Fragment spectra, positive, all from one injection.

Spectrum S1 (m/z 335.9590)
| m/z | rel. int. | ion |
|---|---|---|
| 335.9592 | 87 | C11H16Br2NO+ (precursor) |
| 319.1543 | 4 |  |
| 301.1433 | 4 |  |
| 290.9013 | 100 | C9H9Br2O+ loss of C2H7N |
| 275.8780 | 35 | C8H6Br2O+• |
| 211.9831 | 33 | C9H9BrO+• |
| 201.1118 | 6 |  |
| 196.9596 | 4 |  |
| 129.0548 | 3 |  |
Annotation: Composition C11H16Br2NO+; not identified further. Confidence 0.97. It comes off at 5.7 min.

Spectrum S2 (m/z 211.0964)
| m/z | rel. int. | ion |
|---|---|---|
| 175.1481 | 4 |  |
| 149.0597 | 100 | C9H9O2+ loss of C2H6O2 |
| 133.1012 | 3 |  |
| 107.0858 | 10 | C8H11+ loss of C3H4O4 |
| 105.0702 | 5 | C8H9+ loss of C3H6O4 |
| 105.0338 | 65 | C7H5O+ loss of C4H10O3 |
| 99.0445 | 8 | C5H7O2+ loss of C6H8O2 |
| 95.0496 | 12 | C6H7O+ loss of C5H8O3 |
Annotation: C11H15O4+; most likely C11H14O4 as [M+H]+. No structure assigned. Likely class: Benzene and substituted derivatives. Confidence 0.99. It comes off at 5.7 min.
Possible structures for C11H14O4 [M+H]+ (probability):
- 2-(2-Hydroxyethoxy)ethyl benzoate, O=C(OCCOCCO)c1ccccc1 37%
- none of these 63%

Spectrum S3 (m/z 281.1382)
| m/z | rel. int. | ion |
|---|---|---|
| 281.1375 | 100 | C15H21O5+ (precursor) |
| 263.1643 | 65 |  |
| 263.1281 | 69 | C15H19O4+ loss of H2O |
| 245.1536 | 33 |  |
| 245.1171 | 32 | C15H17O3+ loss of 2 H2O |
| 235.1321 | 35 | C14H19O3+ loss of CH2O2 |
| 221.1166 | 50 | C13H17O3+ loss of C2H4O2 |
| 217.1224 | 40 | C14H17O2+ loss of CH2O2 + H2O |
| 203.1065 | 32 | C13H15O2+ loss of C2H6O3 |
| 185.0810 | 32 | C9H13O4+ loss of C6H8O |
| 175.1117 | 36 | C12H15O+ loss of C3H6O4 |
| 119.0858 | 26 | C9H11+ loss of C6H10O5 |
| 107.0858 | 33 | C8H11+ loss of C7H10O5 |
| 85.0654 | 47 | C5H9O+ loss of C10H12O4 |
Annotation: Composition C15H21O5+; not identified further. Confidence 1.00. It comes off at 5.7 min.

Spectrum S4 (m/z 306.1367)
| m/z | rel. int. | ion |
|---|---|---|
| 306.1376 | 100 | C13H24NO5S+ (precursor) |
| 274.1103 | 65 | C12H20NO4S+ loss of CH4O |
| 270.1158 | 28 | C13H20NO3S+ loss of 2 H2O |
| 260.1313 | 58 | C12H22NO3S+ loss of CH2O2 |
| 238.0896 | 83 | C12H16NO2S+ loss of CH8O3 |
| 228.1054 | 27 | C11H18NO2S+ loss of C2H6O3 |
| 170.1175 | 51 | C9H16NO2+ loss of C4H8O3S |
| 169.1045 | 89 | C10H17S+ loss of C3H7NO5 |
| 167.0889 | 87 | C10H15S+ loss of C3H9NO5 |
| 155.0887 | 24 | C9H15S+ loss of C4H9NO5 |
| 135.1169 | 30 | C10H15+ loss of C3H9NO5S |
| 127.0578 | 51 | C7H11S+ loss of C6H13NO5 |
| 95.0859 | 27 | C7H11+ |
| 93.0704 | 26 | C7H9+ |
Annotation: C13H24NO5S+; most likely C13H23NO5S as [M+H]+. No structure assigned. Confidence 0.83. It comes off at 5.7 min.

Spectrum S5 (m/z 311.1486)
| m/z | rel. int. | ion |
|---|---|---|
| 311.1473 | 45 | C16H23O6+ (precursor) |
| 293.1389 | 66 | C16H21O5+ loss of H2O |
| 275.1282 | 53 | C16H19O4+ loss of 2 H2O |
| 265.1451 | 27 |  |
| 247.1332 | 57 | C15H19O3+ loss of CH2O2 + H2O |
| 233.1171 | 100 | C14H17O3+ loss of C2H6O3 |
| 229.1221 | 32 | C15H17O2+ loss of CH6O4 |
| 219.1373 | 28 | C14H19O2+ loss of C2H4O4 |
| 205.1224 | 25 | C13H17O2+ loss of C3H6O4 |
| 139.0754 | 45 | C8H11O2+ loss of C8H12O4 |
| 127.0756 | 50 | C7H11O2+ loss of C9H12O4 |
| 109.0651 | 30 | C7H9O+ |
| 107.0859 | 26 | C8H11+ |
| 81.0704 | 22 | C6H9+ |
Annotation: C16H23O6+; most likely C16H22O6 as [M+H]+. No structure assigned. Confidence 0.95. It comes off at 5.7 min.

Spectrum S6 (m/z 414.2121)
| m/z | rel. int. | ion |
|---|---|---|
| 379.1758 | 100 | C20H27O7+ loss of H2O + NH3 |
| 379.1371 | 49 |  |
| 361.1646 | 91 | C20H25O6+ loss of 2 H2O + NH3 |
| 351.1437 | 39 | C18H23O7+ loss of C2H9NO |
| 343.1543 | 49 | C20H23O5+ loss of H9NO3 |
| 333.1701 | 62 | C19H25O5+ loss of CH7NO3 |
| 333.1332 | 43 | C18H21O6+ loss of C2H11NO2 |
| 315.1597 | 63 | C19H23O4+ loss of CH9NO4 |
| 287.1638 | 29 | C18H23O3+ loss of C2H9NO5 |
| 230.0945 | 74 |  |
| 212.0834 | 53 | C14H12O2+• |
| 199.0521 | 93 |  |
| 198.0677 | 38 | C13H10O2+• |
| 135.0804 | 32 | C9H11O+ |
Annotation: C20H32NO8+; most likely C20H28O8 as [M+NH4]+. No structure assigned. Confidence 0.95. It comes off at 5.7 min.

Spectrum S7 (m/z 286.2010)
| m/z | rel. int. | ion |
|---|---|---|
| 286.2012 | 28 | C15H28NO4+ (precursor) |
| 251.1276 | 7 |  |
| 227.1277 | 100 | C12H19O4+ loss of C3H9N |
| 223.1328 | 3 |  |
| 157.0496 | 25 | C7H9O4+ loss of C8H19N |
| 143.0339 | 3 |  |
| 139.1118 | 21 | C9H15O+ loss of C6H13NO3 |
| 121.1014 | 5 | C9H13+ loss of C6H15NO4 |
| 111.1171 | 3 |  |
Annotation: Composition C15H28NO4+; not identified further. Confidence 0.99. It comes off at 5.8 min.

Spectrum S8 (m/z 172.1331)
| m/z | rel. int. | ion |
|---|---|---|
| 155.1065 | 18 | C9H15O2+ loss of NH3 |
| 137.0960 | 6 | C9H13O+ loss of H2O + NH3 |
| 119.0856 | 8 | C9H11+ loss of 2 H2O + NH3 |
| 111.0806 | 4 | C7H11O+ loss of C2H7NO |
| 109.1014 | 100 | C8H13+ loss of CH5NO2 |
| 95.0859 | 7 | C7H11+ loss of C2H7NO2 |
| 91.0547 | 4 |  |
| 83.0861 | 5 | C6H11+ loss of C3H7NO2 |
| 81.0704 | 6 | C6H9+ loss of C3H9NO2 |
Annotation: C9H18NO2+; most likely C9H14O2 as [M+NH4]+. No structure assigned. Confidence 0.83. It comes off at 5.8 min.

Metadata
Source given for the study: environmental samples
Instrument: Q Exactive
Sample: extract: solid phase extraction (PPL), methanol elution; method: C18 reverse phase, Q Exactive; setting: nearshore; depth (m): 10; material: seawater dissolved organic matter
Project: DOM samples from Aruba 2019
